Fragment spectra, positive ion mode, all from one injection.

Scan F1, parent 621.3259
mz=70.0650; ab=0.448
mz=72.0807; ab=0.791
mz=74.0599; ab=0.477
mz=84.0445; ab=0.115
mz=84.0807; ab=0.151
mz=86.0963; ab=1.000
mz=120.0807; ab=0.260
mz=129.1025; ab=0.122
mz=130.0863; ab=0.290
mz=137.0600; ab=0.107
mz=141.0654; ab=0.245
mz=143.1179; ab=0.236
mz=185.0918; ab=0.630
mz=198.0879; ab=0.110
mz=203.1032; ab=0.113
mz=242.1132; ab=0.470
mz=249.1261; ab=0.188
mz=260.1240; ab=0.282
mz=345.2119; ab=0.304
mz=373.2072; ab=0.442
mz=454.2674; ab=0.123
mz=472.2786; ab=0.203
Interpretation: Ion C26H49N6O9S+, likely [M+H]+ of C26H48N6O9S; structure open. Likely class: Carboxylic acids and derivatives. Estimated probability 0.95. Retention time: 247 s.
Assigned peaks: 472.2786 C18H42N5O7S+; 373.2072 C16H29N4O6+; 345.2119 C15H29N4O5+; 260.1240 C10H18N3O5+; 242.1132 C10H16N3O4+; 198.0879 C8H12N3O3+; 185.0918 C8H13N2O3+; 143.1179 C7H15N2O+; 141.0654 C6H9N2O2+; 130.0863 C6H12NO2+; 129.1025 C6H13N2O+; 120.0807 C8H10N+; 86.0963 C5H12N+; 84.0807 C5H10N+; 84.0445 C4H6NO+; 74.0599 C3H8NO+; 72.0807 C4H10N+; 70.0650 C4H8N+

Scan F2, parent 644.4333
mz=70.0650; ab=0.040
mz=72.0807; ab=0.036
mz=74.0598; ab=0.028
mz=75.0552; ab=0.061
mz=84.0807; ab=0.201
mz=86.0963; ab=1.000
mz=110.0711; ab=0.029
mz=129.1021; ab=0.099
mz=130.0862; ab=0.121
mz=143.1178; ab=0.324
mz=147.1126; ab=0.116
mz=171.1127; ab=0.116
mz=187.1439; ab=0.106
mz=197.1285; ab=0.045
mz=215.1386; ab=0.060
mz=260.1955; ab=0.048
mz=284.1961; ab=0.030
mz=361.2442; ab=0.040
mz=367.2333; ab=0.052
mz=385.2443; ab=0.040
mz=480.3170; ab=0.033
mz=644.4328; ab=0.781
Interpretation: Ion C30H58N7O8+, likely [M+H]+ of C30H57N7O8; structure open. Likely class: Carboxylic acids and derivatives. Estimated probability 0.97. Retention time: 243 s.
Assigned peaks: 644.4328 precursor; 385.2443 C18H33N4O5+; 361.2442 C16H33N4O5+; 215.1386 C10H19N2O3+; 197.1285 C10H17N2O2+; 187.1439 C9H19N2O2+; 171.1127 C8H15N2O2+; 147.1126 C6H15N2O2+; 143.1178 C7H15N2O+; 130.0862 C6H12NO2+; 129.1021 C6H13N2O+; 86.0963 C5H12N+; 84.0807 C5H10N+; 75.0552 C2H7N2O+

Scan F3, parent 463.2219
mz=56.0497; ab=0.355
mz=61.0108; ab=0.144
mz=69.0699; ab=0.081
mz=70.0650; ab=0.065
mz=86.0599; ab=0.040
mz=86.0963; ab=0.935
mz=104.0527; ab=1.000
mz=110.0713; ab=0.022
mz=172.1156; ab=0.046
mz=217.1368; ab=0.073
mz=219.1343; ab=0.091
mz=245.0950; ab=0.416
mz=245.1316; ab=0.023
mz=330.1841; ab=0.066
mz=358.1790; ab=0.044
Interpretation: Ion C19H35N4O7S+, likely [M+H]+ of C19H34N4O7S; structure open. Estimated probability 0.92. Retention time: 248 s.
Assigned peaks: 358.1790 C16H28N3O4S+; 330.1841 C15H28N3O3S+; 219.1343 C9H19N2O4+; 217.1368 C10H21N2OS+; 172.1156 C9H18NS+; 104.0527 C4H10NS+; 86.0963 C5H12N+; 70.0650 C4H8N+; 69.0699 C5H9+; 61.0108 C2H5S+; 56.0497 C3H6N+
Candidates for C19H34N4O7S [M+H]+, with the chance of each: 16% CCC(C)C(NC(=O)C(CCSC)NC(=O)C(C)NC(C)=O)C(=O)NC(CO)C(=O)O (in silico); 84% not listed

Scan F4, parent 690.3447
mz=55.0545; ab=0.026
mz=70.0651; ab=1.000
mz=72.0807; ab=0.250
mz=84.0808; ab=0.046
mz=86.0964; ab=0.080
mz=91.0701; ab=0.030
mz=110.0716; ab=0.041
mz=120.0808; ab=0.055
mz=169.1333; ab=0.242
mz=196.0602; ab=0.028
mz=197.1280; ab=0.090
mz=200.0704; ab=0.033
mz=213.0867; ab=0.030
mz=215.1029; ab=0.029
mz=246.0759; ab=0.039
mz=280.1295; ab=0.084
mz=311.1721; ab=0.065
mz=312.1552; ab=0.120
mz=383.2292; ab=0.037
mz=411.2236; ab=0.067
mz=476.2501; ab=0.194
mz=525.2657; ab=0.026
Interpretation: Ion C32H48N7O10+, likely [M+H]+ of C32H47N7O10; structure open. Likely class: Carboxylic acids and derivatives. Estimated probability 0.94. Retention time: 250 s.
Assigned peaks: 197.1280 C10H17N2O2+; 169.1333 C9H17N2O+; 120.0808 C8H10N+; 110.0716 C5H8N3+; 86.0964 C5H12N+; 84.0808 C5H10N+; 72.0807 C4H10N+; 70.0651 C4H8N+
Candidates for C32H47N7O10 [M+H]+, with the chance of each: 21% CC(C)C(N)C(=O)NC(CC(=O)O)C(=O)N1CCCC1C(=O)NC(C(=O)NC(CC(N)=O)C(=O)NC(Cc1ccccc1)C(=O)O)C(C)C (in silico); 79% not listed

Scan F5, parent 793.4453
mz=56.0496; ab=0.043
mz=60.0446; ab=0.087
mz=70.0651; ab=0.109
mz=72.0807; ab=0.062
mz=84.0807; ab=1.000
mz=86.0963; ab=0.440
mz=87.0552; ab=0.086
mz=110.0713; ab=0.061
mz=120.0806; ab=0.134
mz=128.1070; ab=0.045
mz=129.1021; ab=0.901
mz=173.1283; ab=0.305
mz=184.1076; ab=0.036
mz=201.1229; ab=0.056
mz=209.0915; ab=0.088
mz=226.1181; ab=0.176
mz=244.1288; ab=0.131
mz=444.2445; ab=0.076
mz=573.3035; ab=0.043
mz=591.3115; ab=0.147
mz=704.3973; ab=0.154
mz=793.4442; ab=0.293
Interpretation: Ion C37H61N8O11+, likely [M+H]+ of C37H60N8O11; structure open. Estimated probability 0.95. Retention time: 247 s.
Assigned peaks: 793.4442 precursor; 704.3973 C34H54N7O9+ (C3H7NO2 lost); 591.3115 C28H43N6O8+; 244.1288 C10H18N3O4+; 226.1181 C10H16N3O3+; 209.0915 C10H13N2O3+; 201.1229 C9H17N2O3+; 173.1283 C8H17N2O2+; 129.1021 C6H13N2O+; 128.1070 C7H14NO+; 120.0806 C8H10N+; 110.0713 C5H8N3+; 87.0552 C3H7N2O+; 86.0963 C5H12N+; 84.0807 C5H10N+; 72.0807 C4H10N+; 70.0651 C4H8N+; 60.0446 C2H6NO+; 56.0496 C3H6N+

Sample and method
Source: Mus musculus
MS platform: Q Exactive
Study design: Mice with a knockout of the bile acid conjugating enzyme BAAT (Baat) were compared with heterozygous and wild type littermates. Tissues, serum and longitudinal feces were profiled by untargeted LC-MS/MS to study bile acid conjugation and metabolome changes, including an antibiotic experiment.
Sample: extract: 70% methanol; material: ileum
Data set: BAAT knockout mouse metabolome
